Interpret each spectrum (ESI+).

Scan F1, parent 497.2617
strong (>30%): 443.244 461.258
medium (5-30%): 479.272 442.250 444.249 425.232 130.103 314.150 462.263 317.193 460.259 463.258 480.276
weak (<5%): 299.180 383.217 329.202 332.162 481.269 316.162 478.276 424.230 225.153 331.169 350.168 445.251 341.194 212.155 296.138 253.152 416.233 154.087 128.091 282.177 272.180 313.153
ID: Formula C32H33FN2O2 ([M+H]+), rings plus double bonds: 17. No structure assigned. Elutes at 1.4 min.
Assigned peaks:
442.250 = C30H33FNO+ (C2HNO lost)
425.232 = C30H30FO+ (C2H4N2O lost)
332.162 = C22H22NO2+
130.103 = C7H13FN+

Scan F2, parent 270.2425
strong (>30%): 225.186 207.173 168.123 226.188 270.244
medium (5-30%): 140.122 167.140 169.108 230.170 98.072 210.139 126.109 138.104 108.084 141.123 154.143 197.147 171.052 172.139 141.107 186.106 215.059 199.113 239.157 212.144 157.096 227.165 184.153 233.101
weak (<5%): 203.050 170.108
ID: Composition C16H32NO2+; not identified further. Elutes at 13.9 min.
Assigned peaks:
270.244 = C16H32NO2+ precursor
225.186 = C14H25O2+ (C2H7N lost)
207.173 = C14H23O+ (C2H9NO lost)

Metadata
Organism listed for the study: Colostethus panamansis
MS platform: maXis
Sample metadata: medium: R2A broth; extract: ethyl acetate; setting: ventral skin
Study: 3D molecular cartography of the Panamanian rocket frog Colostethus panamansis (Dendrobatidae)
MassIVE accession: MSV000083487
